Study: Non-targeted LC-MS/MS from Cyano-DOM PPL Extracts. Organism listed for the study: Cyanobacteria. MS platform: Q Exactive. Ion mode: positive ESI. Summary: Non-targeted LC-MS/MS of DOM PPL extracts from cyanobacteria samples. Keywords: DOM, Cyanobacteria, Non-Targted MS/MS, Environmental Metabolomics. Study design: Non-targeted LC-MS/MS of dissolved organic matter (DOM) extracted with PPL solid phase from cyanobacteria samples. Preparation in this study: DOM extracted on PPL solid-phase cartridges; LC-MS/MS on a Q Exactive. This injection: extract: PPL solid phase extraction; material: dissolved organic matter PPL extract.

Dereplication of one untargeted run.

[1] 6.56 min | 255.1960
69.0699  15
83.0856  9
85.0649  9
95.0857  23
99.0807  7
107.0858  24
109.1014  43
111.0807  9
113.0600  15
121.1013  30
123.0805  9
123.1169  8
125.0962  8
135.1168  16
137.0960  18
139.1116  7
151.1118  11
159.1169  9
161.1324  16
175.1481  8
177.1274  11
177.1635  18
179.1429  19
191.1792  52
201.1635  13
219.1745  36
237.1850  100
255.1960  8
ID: The ion is C15H27O3+.
Fragment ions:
69.0699: C5H9+
83.0856: C6H11+
85.0649: C5H9O+
95.0857: C7H11+
99.0807: C6H11O+
107.0858: C8H11+
109.1014: C8H13+
111.0807: C7H11O+
113.0600: C6H9O2+
121.1013: C9H13+
123.0805: C8H11O+
123.1169: C9H15+
125.0962: C8H13O+
135.1168: C10H15+
137.0960: C9H13O+
139.1116: C9H15O+
151.1118: C10H15O+
159.1169: C12H15+ loss of C3H12O3
161.1324: C12H17+ loss of C3H10O3
175.1481: C13H19+ loss of C2H8O3
177.1274: C12H17O+ loss of C3H10O2
177.1635: C13H21+ loss of C2H6O3
179.1429: C12H19O+ loss of C3H8O2
191.1792: C14H23+ loss of CH2O2 + H2O
201.1635: C15H21+ loss of 3 H2O
219.1745: C15H23O+ loss of 2 H2O
237.1850: C15H25O2+ loss of H2O
255.1960: precursor

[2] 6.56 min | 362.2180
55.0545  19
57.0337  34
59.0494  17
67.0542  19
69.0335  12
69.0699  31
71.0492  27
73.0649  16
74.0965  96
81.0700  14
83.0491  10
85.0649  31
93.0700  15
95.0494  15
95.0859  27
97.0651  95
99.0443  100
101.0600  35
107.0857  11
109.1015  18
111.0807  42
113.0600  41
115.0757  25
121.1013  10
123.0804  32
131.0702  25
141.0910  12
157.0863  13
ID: The ion is C17H32NO7+.
Fragment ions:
55.0545: C4H7+
57.0337: C3H5O+
59.0494: C3H7O+
67.0542: C5H7+
69.0335: C4H5O+
69.0699: C5H9+
71.0492: C4H7O+
73.0649: C4H9O+
81.0700: C6H9+
83.0491: C5H7O+
85.0649: C5H9O+
93.0700: C7H9+
95.0494: C6H7O+
95.0859: C7H11+
97.0651: C6H9O+
99.0443: C5H7O2+
101.0600: C5H9O2+
107.0857: C8H11+
109.1015: C8H13+
111.0807: C7H11O+
113.0600: C6H9O2+
115.0757: C6H11O2+
121.1013: C9H13+
123.0804: C8H11O+
131.0702: C6H11O3+
141.0910: C8H13O2+
157.0863: C8H13O3+

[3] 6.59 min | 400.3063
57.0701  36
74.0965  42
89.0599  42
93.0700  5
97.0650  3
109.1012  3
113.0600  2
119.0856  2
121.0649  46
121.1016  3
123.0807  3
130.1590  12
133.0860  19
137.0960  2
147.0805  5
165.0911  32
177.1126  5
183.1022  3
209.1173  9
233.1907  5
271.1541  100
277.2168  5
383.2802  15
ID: The ion is C22H42NO5+. Class: Benzene and substituted derivatives.
Fragment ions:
57.0701: C4H9+
93.0700: C7H9+
121.0649: C8H9O+
147.0805: C10H11O+
165.0911: C10H13O2+
209.1173: C12H17O3+
271.1541: C14H23O5+
383.2802: C22H39O5+ loss of NH3

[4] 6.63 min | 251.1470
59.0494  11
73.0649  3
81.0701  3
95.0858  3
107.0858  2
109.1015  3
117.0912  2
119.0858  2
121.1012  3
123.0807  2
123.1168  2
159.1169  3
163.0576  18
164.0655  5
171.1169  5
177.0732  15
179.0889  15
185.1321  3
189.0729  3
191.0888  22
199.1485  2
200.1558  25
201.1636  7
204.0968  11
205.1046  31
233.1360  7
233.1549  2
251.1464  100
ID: Best ion formula, uncertain: C15H23OS+.
Fragment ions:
59.0494: C3H7O+
73.0649: C4H9O+
81.0701: C6H9+
95.0858: C7H11+
107.0858: C8H11+
109.1015: C8H13+
119.0858: C9H11+
121.1012: C9H13+
123.0807: C8H11O+
123.1168: C9H15+
159.1169: C12H15+ loss of C3H8OS
163.0576: C10H11S+ loss of C5H12O
164.0655: C10H12S+•
171.1169: C13H15+ loss of C2H8OS
177.0732: C11H13S+ loss of C4H10O
179.0889: C11H15S+ loss of C4H8O
185.1321: C14H17+ loss of CH6OS
189.0729: C12H13S+ loss of C3H10O
191.0888: C12H15S+ loss of C3H8O
199.1485: C15H19+ loss of H4OS
200.1558: C15H20+•
201.1636: C15H21+ loss of H2OS
204.0968: C13H16S+•
205.1046: C13H17S+ loss of C2H6O
233.1360: C15H21S+ loss of H2O
251.1464: precursor

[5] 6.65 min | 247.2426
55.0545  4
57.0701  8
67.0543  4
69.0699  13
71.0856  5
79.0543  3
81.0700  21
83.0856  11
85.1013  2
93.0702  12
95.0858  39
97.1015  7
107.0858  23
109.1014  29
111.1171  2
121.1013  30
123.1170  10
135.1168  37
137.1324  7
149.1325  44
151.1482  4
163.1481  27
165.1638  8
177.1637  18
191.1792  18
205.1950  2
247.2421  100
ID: The ion is C18H31+.
Fragment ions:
55.0545: C4H7+
57.0701: C4H9+
67.0543: C5H7+
69.0699: C5H9+
71.0856: C5H11+
79.0543: C6H7+
81.0700: C6H9+
83.0856: C6H11+
85.1013: C6H13+
93.0702: C7H9+
95.0858: C7H11+
97.1015: C7H13+
107.0858: C8H11+
109.1014: C8H13+
111.1171: C8H15+
121.1013: C9H13+
123.1170: C9H15+
135.1168: C10H15+
137.1324: C10H17+
149.1325: C11H17+ loss of C7H14
151.1482: C11H19+ loss of C7H12
163.1481: C12H19+ loss of C6H12
165.1638: C12H21+ loss of C6H10
177.1637: C13H21+ loss of C5H10
191.1792: C14H23+ loss of C4H8
205.1950: C15H25+ loss of C3H6
247.2421: precursor

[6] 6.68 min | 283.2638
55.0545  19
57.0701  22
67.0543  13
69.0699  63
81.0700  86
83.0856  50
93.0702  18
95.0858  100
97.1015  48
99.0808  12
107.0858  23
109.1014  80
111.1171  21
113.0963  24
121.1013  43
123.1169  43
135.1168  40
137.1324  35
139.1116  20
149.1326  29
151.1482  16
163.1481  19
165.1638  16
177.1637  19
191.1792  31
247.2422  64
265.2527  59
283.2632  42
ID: Likely formula C18H34O2 ([M+H]+, ion C18H35O2+).
Fragment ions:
55.0545: C4H7+
57.0701: C4H9+
67.0543: C5H7+
69.0699: C5H9+
81.0700: C6H9+
83.0856: C6H11+
93.0702: C7H9+
95.0858: C7H11+
97.1015: C7H13+
99.0808: C6H11O+
107.0858: C8H11+
109.1014: C8H13+
111.1171: C8H15+
113.0963: C7H13O+
121.1013: C9H13+
123.1169: C9H15+
135.1168: C10H15+
137.1324: C10H17+
139.1116: C9H15O+
149.1326: C11H17+
151.1482: C11H19+
165.1638: C12H21+
247.2422: C18H31+ loss of 2 H2O
265.2527: C18H33O+ loss of H2O
283.2632: precursor

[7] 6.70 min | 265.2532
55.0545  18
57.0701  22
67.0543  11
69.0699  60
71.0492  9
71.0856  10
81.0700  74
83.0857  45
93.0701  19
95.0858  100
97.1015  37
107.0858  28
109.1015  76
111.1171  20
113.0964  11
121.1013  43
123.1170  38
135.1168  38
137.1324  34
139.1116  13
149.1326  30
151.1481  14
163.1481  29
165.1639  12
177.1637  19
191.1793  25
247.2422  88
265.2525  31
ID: The ion is C18H33O+. Class: Fatty Acyls.
Fragment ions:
55.0545: C4H7+
57.0701: C4H9+
67.0543: C5H7+
69.0699: C5H9+
71.0492: C4H7O+
71.0856: C5H11+
81.0700: C6H9+
83.0857: C6H11+
93.0701: C7H9+
95.0858: C7H11+
97.1015: C7H13+
107.0858: C8H11+
109.1015: C8H13+
111.1171: C8H15+
113.0964: C7H13O+
121.1013: C9H13+
123.1170: C9H15+
135.1168: C10H15+
137.1324: C10H17+
139.1116: C9H15O+
149.1326: C11H17+
151.1481: C11H19+
163.1481: C12H19+
165.1639: C12H21+
177.1637: C13H21+ loss of C5H12O
191.1793: C14H23+ loss of C4H10O
247.2422: C18H31+ loss of H2O
265.2525: precursor

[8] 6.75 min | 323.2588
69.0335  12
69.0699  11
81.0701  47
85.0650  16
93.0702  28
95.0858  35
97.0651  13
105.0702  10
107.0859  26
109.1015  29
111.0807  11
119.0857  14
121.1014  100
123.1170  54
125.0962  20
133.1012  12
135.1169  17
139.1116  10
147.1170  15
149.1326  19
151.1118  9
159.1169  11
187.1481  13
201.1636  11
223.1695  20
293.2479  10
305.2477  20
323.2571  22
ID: The ion is C20H35O3+.
Fragment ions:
69.0335: C4H5O+
69.0699: C5H9+
81.0701: C6H9+
85.0650: C5H9O+
93.0702: C7H9+
95.0858: C7H11+
97.0651: C6H9O+
105.0702: C8H9+
107.0859: C8H11+
109.1015: C8H13+
111.0807: C7H11O+
119.0857: C9H11+
121.1014: C9H13+
123.1170: C9H15+
125.0962: C8H13O+
133.1012: C10H13+
135.1169: C10H15+
139.1116: C9H15O+
147.1170: C11H15+
149.1326: C11H17+
151.1118: C10H15O+
159.1169: C12H15+
223.1695: C14H23O2+
293.2479: C19H33O2+ loss of CH2O
305.2477: C20H33O2+ loss of H2O
323.2571: precursor

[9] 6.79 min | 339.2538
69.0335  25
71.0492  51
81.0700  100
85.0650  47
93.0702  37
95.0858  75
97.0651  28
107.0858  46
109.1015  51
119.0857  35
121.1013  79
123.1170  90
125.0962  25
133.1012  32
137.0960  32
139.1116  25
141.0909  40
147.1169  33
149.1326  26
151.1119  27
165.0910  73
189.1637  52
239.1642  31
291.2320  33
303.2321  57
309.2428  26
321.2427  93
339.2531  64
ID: Likely formula C20H34O4 ([M+H]+, ion C20H35O4+).
Fragment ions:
69.0335: C4H5O+
71.0492: C4H7O+
81.0700: C6H9+
85.0650: C5H9O+
93.0702: C7H9+
95.0858: C7H11+
97.0651: C6H9O+
107.0858: C8H11+
109.1015: C8H13+
119.0857: C9H11+
121.1013: C9H13+
123.1170: C9H15+
125.0962: C8H13O+
133.1012: C10H13+
137.0960: C9H13O+
139.1116: C9H15O+
141.0909: C8H13O2+
147.1169: C11H15+
149.1326: C11H17+
151.1119: C10H15O+
165.0910: C10H13O2+
189.1637: C14H21+
239.1642: C14H23O3+
291.2320: C19H31O2+ loss of CH4O2
303.2321: C20H31O2+ loss of 2 H2O
309.2428: C19H33O3+ loss of CH2O
321.2427: C20H33O3+ loss of H2O
339.2531: precursor

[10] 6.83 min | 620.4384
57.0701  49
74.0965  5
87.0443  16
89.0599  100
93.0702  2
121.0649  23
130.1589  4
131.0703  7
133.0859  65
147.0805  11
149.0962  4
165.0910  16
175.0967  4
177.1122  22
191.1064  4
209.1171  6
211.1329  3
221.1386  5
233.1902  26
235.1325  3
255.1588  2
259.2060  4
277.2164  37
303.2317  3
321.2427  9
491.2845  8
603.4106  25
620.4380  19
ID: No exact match. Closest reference: Nonoxynol-9, CCCCCCCCCc1ccc(OCCOCCOCCOCCOCCOCCOCCOCCOCCO)cc1 ([M+NH4]+ 634.4525), shifted by -14.0157 (-CH2). Ion C32H62NO10+, neutral C32H58O10. Probably one CH2 fewer (demethylated form or lower homolog); the site is not known. The scaffold is a hypothesis.
Fragment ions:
57.0701: C4H9+
87.0443: C4H7O2+
89.0599: C4H9O2+
93.0702: C7H9+
121.0649: C8H9O+
131.0703: C6H11O3+
133.0859: C6H13O3+
147.0805: C10H11O+
149.0962: C10H13O+
165.0910: C10H13O2+
175.0967: C8H15O4+
177.1122: C8H17O4+
191.1064: C12H15O2+
209.1171: C12H17O3+
211.1329: C12H19O3+
221.1386: C10H21O5+
233.1902: C16H25O+
259.2060: C18H27O+
277.2164: C18H29O2+
321.2427: C20H33O3+
491.2845: C24H43O10+
603.4106: C32H59O10+ loss of NH3
620.4380: precursor

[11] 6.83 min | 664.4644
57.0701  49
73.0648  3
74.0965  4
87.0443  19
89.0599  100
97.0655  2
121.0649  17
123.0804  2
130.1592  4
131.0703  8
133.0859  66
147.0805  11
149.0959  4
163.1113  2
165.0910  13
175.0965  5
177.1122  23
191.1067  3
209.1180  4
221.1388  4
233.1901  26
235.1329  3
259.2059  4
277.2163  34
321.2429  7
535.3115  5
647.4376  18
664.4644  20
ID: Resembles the [M+NH4]+ spectrum of Nonoxynol-9 (CCCCCCCCCc1ccc(OCCOCCOCCOCCOCCOCCOCCOCCOCCO)cc1, m/z 634.4525); the precursor differs by +CH2O. Likely C34H62O11, observed as [M+NH4]+. The scaffold is a hypothesis.
Fragment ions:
57.0701: C4H9+
87.0443: C4H7O2+
89.0599: C4H9O2+
121.0649: C8H9O+
123.0804: C8H11O+
131.0703: C6H11O3+
133.0859: C6H13O3+
147.0805: C10H11O+
149.0959: C10H13O+
163.1113: C11H15O+
165.0910: C10H13O2+
175.0965: C8H15O4+
177.1122: C8H17O4+
191.1067: C12H15O2+
209.1180: C12H17O3+
221.1388: C10H21O5+
277.2163: C18H29O2+
321.2429: C20H33O3+
647.4376: C34H63O11+ loss of NH3
664.4644: precursor

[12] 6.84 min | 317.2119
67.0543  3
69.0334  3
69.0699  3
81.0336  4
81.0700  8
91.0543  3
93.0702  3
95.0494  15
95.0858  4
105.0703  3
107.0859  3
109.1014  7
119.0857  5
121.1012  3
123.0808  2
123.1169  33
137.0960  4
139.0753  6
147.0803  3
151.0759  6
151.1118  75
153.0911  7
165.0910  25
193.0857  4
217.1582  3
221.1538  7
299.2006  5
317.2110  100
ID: The ion is C20H29O3+.
Fragment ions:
67.0543: C5H7+
81.0336: C5H5O+
81.0700: C6H9+
95.0494: C6H7O+
95.0858: C7H11+
109.1014: C8H13+
119.0857: C9H11+
123.1169: C9H15+
137.0960: C9H13O+
139.0753: C8H11O2+
147.0803: C10H11O+
151.0759: C9H11O2+
151.1118: C10H15O+
153.0911: C9H13O2+
165.0910: C10H13O2+
193.0857: C11H13O3+
217.1582: C15H21O+
221.1538: C14H21O2+ loss of C6H8O
299.2006: C20H27O2+ loss of H2O
317.2110: precursor
